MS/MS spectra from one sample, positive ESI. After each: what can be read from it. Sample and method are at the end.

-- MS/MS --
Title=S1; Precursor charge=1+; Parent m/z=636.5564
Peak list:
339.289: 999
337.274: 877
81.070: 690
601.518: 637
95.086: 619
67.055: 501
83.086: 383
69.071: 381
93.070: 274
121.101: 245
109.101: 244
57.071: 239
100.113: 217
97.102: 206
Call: The ion is C39H74NO5+. Class: Glycerolipids. Elutes at 15.6 min.
Peaks:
- 339.289 C21H39O3+
- 337.274 C21H37O3+
- 121.101 C9H13+
- 109.101 C8H13+
- 97.102 C7H13+
- 95.086 C7H11+
- 93.070 C7H9+
- 83.086 C6H11+
- 81.070 C6H9+
- 69.071 C5H9+
- 67.055 C5H7+
- 57.071 C4H9+

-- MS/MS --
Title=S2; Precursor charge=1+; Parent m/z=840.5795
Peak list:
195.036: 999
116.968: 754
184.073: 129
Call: Unknown. Elutes at 15.8 min.

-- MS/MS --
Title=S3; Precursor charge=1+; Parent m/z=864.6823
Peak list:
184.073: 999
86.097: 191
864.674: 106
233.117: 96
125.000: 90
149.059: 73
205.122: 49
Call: Level 4: C51H95NO7P+. Elutes at 16.0 min.
Peaks:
- 184.073 C5H15NO4P+
- 149.059 C9H9O2+
- 125.000 C2H6O4P+
- 86.097 C5H12N+

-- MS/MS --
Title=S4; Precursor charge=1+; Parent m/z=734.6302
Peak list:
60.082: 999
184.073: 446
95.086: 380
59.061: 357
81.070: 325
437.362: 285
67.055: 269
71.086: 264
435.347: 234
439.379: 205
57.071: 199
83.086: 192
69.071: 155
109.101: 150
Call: The ion is best explained as C45H84NO6+. Elutes at 16.8 min.
Peaks:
- 439.379 C27H51O4+
- 437.362 C27H49O4+
- 435.347 C27H47O4+
- 184.073 C9H12O4+•
- 109.101 C8H13+
- 95.086 C7H11+
- 83.086 C6H11+
- 81.070 C6H9+
- 71.086 C5H11+
- 69.071 C5H9+
- 67.055 C5H7+
- 60.082 C3H10N+
- 57.071 C4H9+

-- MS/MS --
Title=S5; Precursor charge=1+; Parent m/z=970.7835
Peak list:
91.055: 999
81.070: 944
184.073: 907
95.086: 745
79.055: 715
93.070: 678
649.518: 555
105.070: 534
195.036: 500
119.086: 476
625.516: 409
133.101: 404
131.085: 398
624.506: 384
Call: The ion is best explained as C63H104NO6+. Elutes at 17.7 min.
Peaks:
- 184.073 C9H12O4+•
- 133.101 C10H13+
- 131.085 C10H11+
- 119.086 C9H11+
- 105.070 C8H9+
- 95.086 C7H11+
- 93.070 C7H9+
- 91.055 C7H7+
- 81.070 C6H9+
- 79.055 C6H7+

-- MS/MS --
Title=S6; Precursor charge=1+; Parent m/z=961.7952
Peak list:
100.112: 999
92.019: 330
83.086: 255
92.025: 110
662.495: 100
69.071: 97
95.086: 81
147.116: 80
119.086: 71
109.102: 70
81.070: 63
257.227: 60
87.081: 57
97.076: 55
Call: The ion is C61H105N2O6+. Another ion of the same compound would help confirm this. Elutes at 17.9 min.
Peaks:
- 257.227 C19H29+
- 119.086 C9H11+
- 109.102 C8H13+
- 100.112 C6H14N+
- 97.076 C5H9N2+
- 95.086 C7H11+
- 92.025 C6H4O+•
- 87.081 C5H11O+
- 83.086 C6H11+
- 81.070 C6H9+
- 69.071 C5H9+

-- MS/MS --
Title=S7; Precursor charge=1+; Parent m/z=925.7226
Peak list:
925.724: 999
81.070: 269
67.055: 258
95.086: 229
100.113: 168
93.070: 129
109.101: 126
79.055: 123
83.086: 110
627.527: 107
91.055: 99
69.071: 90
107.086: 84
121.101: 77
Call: Ion formula probably C59H98NaO6+. Elutes at 18.0 min.
Peaks:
- 925.724 precursor
- 121.101 C9H13+
- 109.101 C8H13+
- 107.086 C8H11+
- 95.086 C7H11+
- 93.070 C7H9+
- 91.055 C7H7+
- 83.086 C6H11+
- 81.070 C6H9+
- 79.055 C6H7+
- 69.071 C5H9+
- 67.055 C5H7+

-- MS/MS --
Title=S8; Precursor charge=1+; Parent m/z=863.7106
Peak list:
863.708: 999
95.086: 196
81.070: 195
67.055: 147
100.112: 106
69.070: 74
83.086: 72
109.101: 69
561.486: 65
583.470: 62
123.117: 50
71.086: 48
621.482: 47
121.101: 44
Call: Ion formula probably C54H96NaO6+. Elutes at 18.1 min.
Peaks:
- 863.708 precursor
- 583.470 C36H64NaO4+
- 561.486 C34H66NaO4+
- 123.117 C9H15+
- 121.101 C9H13+
- 109.101 C8H13+
- 95.086 C7H11+
- 83.086 C6H11+
- 81.070 C6H9+
- 71.086 C5H11+
- 69.070 C5H9+
- 67.055 C5H7+

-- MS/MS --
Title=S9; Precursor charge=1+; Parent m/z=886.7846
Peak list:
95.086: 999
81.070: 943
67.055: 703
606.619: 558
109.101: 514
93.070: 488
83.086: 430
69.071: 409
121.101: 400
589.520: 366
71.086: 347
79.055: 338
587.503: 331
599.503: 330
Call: The ion is C56H104NO6+. Class: Glycerolipids. Elutes at 18.6 min.
Peaks:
- 606.619 C40H80NO2+
- 589.520 C38H69O4+
- 121.101 C9H13+
- 109.101 C8H13+
- 95.086 C7H11+
- 93.070 C7H9+
- 83.086 C6H11+
- 81.070 C6H9+
- 79.055 C6H7+
- 71.086 C5H11+
- 69.071 C5H9+
- 67.055 C5H7+

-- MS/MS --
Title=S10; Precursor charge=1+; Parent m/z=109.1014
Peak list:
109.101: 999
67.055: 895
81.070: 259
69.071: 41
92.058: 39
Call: The ion is C8H13+. Elutes at 19.1 min.
Peaks:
- 109.101 precursor
- 81.070 C6H9+ loss of C2H4
- 69.071 C5H9+ loss of C3H4
- 67.055 C5H7+ loss of C3H6

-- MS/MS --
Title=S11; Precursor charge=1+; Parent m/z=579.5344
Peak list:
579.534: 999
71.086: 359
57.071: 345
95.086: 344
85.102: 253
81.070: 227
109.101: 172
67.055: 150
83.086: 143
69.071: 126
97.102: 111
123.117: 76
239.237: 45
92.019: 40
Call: The ion is C37H71O4+. Class: Glycerolipids. Elutes at 19.2 min.
Peaks:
- 579.534 precursor
- 239.237 C16H31O+
- 123.117 C9H15+
- 109.101 C8H13+
- 97.102 C7H13+
- 95.086 C7H11+
- 85.102 C6H13+
- 83.086 C6H11+
- 81.070 C6H9+
- 71.086 C5H11+
- 69.071 C5H9+
- 67.055 C5H7+
- 57.071 C4H9+

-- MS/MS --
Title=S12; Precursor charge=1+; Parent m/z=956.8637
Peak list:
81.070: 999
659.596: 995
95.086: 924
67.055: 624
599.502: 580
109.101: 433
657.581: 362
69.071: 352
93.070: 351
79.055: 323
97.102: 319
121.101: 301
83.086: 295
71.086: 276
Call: The ion is C61H114NO6+. Class: Glycerolipids. Elutes at 19.2 min.
Peaks:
- 121.101 C9H13+
- 109.101 C8H13+
- 97.102 C7H13+
- 95.086 C7H11+
- 93.070 C7H9+
- 83.086 C6H11+
- 81.070 C6H9+
- 79.055 C6H7+
- 71.086 C5H11+
- 69.071 C5H9+
- 67.055 C5H7+

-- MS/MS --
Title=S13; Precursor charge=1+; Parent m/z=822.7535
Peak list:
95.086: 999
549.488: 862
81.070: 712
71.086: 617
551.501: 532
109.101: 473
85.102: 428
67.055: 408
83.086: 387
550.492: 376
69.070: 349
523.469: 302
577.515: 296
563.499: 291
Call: Ion formula probably C51H100NO6+. Elutes at 19.6 min.
Peaks:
- 549.488 C35H65O4+
- 109.101 C8H13+
- 95.086 C7H11+
- 85.102 C6H13+
- 83.086 C6H11+
- 81.070 C6H9+
- 71.086 C5H11+
- 69.070 C5H9+
- 67.055 C5H7+

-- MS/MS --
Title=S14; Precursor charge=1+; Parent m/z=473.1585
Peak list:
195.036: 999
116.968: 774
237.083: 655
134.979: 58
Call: Unassigned. Elutes at 20.0 min.

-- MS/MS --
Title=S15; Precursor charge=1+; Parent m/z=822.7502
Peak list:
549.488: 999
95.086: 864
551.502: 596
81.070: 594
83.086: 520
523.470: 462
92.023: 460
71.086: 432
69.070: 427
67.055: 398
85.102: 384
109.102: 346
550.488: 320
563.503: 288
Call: Ion formula probably C51H100NO6+. Elutes at 20.3 min.
Peaks:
- 563.503 C36H67O4+
- 549.488 C35H65O4+
- 109.102 C8H13+
- 95.086 C7H11+
- 85.102 C6H13+
- 83.086 C6H11+
- 81.070 C6H9+
- 71.086 C5H11+
- 69.070 C5H9+
- 67.055 C5H7+

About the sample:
Source: Homo sapiens
Instrument: Q-Exactive MS
Study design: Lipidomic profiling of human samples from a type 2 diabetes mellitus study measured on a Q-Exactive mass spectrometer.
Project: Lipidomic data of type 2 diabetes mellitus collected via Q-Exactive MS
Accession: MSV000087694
